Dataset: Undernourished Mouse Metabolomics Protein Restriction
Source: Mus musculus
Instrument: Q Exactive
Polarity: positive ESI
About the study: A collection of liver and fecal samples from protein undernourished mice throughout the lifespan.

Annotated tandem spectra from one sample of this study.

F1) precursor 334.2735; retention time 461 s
81.070/12.1 C6H9+; 85.065/18.6 C5H9O+; 93.070/12.5 C7H9+; 95.086/12.0 C7H11+; 133.101/14.2 C10H13+; 135.117/18.1 C10H15+ (loss of C11H21NO2); 147.117/25.1 C11H15+ (loss of C10H21NO2); 159.117/14.1 C12H15+ (loss of C9H21NO2); 161.133/11.5 C12H17+ (loss of C9H19NO2); 255.210/14.1 C19H27+ (loss of C2H9NO2); 281.226/60.0 C21H29+ (loss of 2 H2O + NH3); 299.236/100.0 C21H31O+ (loss of H2O + NH3); 317.247/44.0 C21H33O2+ (loss of NH3); 334.273/60.2 C21H36NO2+ precursor
Interpretation: Ion formula C21H36NO2+; adduct and structure open. Confidence 1.00.

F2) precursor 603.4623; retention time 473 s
55.054/51.3 C4H7+; 67.054/31.6 C5H7+; 69.070/20.7 C5H9+; 71.085/55.0 C5H11+; 79.054/32.2 C6H7+; 81.070/37.4 C6H9+; 91.054/25.0 C7H7+; 95.086/21.6 C7H11+; 97.101/36.7 C7H13+; 99.080/30.8 C6H11O+; 107.085/21.1 C8H11+; 125.096/24.2 C8H13O+; 585.453/27.5 C37H61O5+ (loss of H2O); 603.462/100.0 C37H63O6+ precursor
Interpretation: Ion C37H63O6+; neutral C37H62O6, RDBE 7; structure open.

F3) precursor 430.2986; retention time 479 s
56.050/54.2 C3H6N+; 69.070/12.3 C5H9+; 74.024/68.5 C2H4NO2+; 75.026/25.9; 81.070/10.3 C6H9+; 95.086/9.3 C7H11+; 102.055/15.3 C4H8NO2+; 149.027/18.7 C5H9O3S+; 149.096/49.0 C10H13O+; 150.099/9.6; 166.053/100.0 C5H12NO3S+; 320.294/14.1 C21H38NO+ (loss of C2H6O3S); 366.299/71.6 C22H40NO3+ (loss of CH4OS); 430.297/9.4 C23H44NO4S+ precursor
Interpretation: C23H44NO4S+; most likely C23H43NO4S as [M+H]+. No structure assigned. Class: Carboxylic acids and derivatives. Confidence 0.96.

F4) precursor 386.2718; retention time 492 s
56.050/45.2 C3H6N+; 61.011/17.7 C2H5S+; 67.054/6.5 C5H7+; 69.070/7.9 C5H9+; 81.070/8.6 C6H9+; 83.085/8.0 C6H11+; 93.070/6.1 C7H9+; 95.085/5.8 C7H11+; 102.055/5.7 C4H8NO2+; 104.053/72.2 C4H10NS+; 133.032/32.5 C5H9O2S+; 150.058/100.0 C5H12NO2S+; 338.268/11.0 C20H36NO3+ (loss of CH4S); 386.273/5.9 C21H40NO3S+ precursor
Interpretation: C21H40NO3S+; most likely C21H39NO3S as [M+H]+. No structure assigned. Confidence 0.99.

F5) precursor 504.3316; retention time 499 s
55.054/9.1 C4H7+; 67.054/12.1 C5H7+; 81.070/34.3 C6H9+; 93.070/18.1 C7H9+; 95.086/30.1 C7H11+; 105.070/9.6 C8H9+; 107.086/10.4 C8H11+; 109.101/21.9 C8H13+; 119.085/9.9 C9H11+; 123.117/10.6 C9H15+; 135.116/12.0 C10H15+; 151.075/10.9 C9H11O2+; 197.081/100.0 C10H13O4+; 237.112/9.1 C13H17O4+
Interpretation: Ion formula C29H46NO6+; adduct and structure open. Confidence 0.92.

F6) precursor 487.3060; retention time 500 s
67.054/10.2 C5H7+; 81.070/21.2 C6H9+; 93.070/10.5 C7H9+; 95.085/25.5 C7H11+; 107.086/11.8 C8H11+; 109.101/13.6 C8H13+; 119.086/7.4 C9H11+; 121.101/8.4 C9H13+; 151.075/8.2 C9H11O2+; 154.062/10.1 C8H10O3+•; 169.086/8.5 C9H13O3+; 197.081/100.0 C10H13O4+; 231.101/7.5 C14H15O3+; 487.313/16.1
Interpretation: Ion formula C29H43O6+; adduct and structure open. Confidence 1.00.

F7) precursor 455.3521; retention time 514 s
55.054/12.5 C4H7+; 69.070/15.3 C5H9+; 81.070/12.4 C6H9+; 83.085/9.0 C6H11+; 93.070/7.7 C7H9+; 95.085/15.6 C7H11+; 105.070/7.6 C8H9+; 107.085/18.4 C8H11+; 109.101/10.7 C8H13+; 119.086/8.8 C9H11+; 123.117/7.0 C9H15+; 175.076/8.2 C11H11O2+; 315.233/12.8; 455.353/100.0 C30H47O3+ precursor
Interpretation: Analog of ergocalciferol (C=C1CCC(O)CC1=CC=C1CCCC2(C)C1CCC2C(C)C=CC(C)C(C)C); mass difference +58.0055, +C2H2O2. Formula C30H46O3, [M+H]+. The link is tentative.

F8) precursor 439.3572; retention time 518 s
55.054/19.2 C4H7+; 69.070/39.6 C5H9+; 81.070/23.0 C6H9+; 83.085/17.1 C6H11+; 95.085/30.1 C7H11+; 107.086/26.5 C8H11+; 109.101/25.6 C8H13+; 121.101/17.6 C9H13+; 173.096/19.6 C12H13O+; 175.111/22.6 C12H15O+; 301.216/29.3 C20H29O2+ (loss of C10H18); 327.231/18.0 C22H31O2+ (loss of C8H16); 341.247/20.0 C23H33O2+ (loss of C7H14); 439.356/100.0 C30H47O2+ precursor
Interpretation: Ion formula C30H47O2+; adduct and structure open. Confidence 1.00.

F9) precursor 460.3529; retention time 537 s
69.070/6.7 C5H9+; 81.070/4.9 C6H9+; 109.101/5.3 C8H13+; 121.065/9.1 C8H9O+; 136.088/10.2 C9H12O+•; 137.096/12.5 C9H13O+; 149.096/5.1 C10H13O+; 164.083/30.8 C10H12O2+•; 165.091/100.0 C10H13O2+; 166.094/5.8; 205.122/9.5 C13H17O2+; 414.349/7.3 C26H44N3O+ (loss of CH2O2); 442.341/10.8 C27H44N3O2+ (loss of H2O); 460.353/48.4 C27H46N3O3+ precursor
Interpretation: C27H46N3O3+ fits the precursor and fragments; [M+H]+ of C27H45N3O3. Structure not assigned.
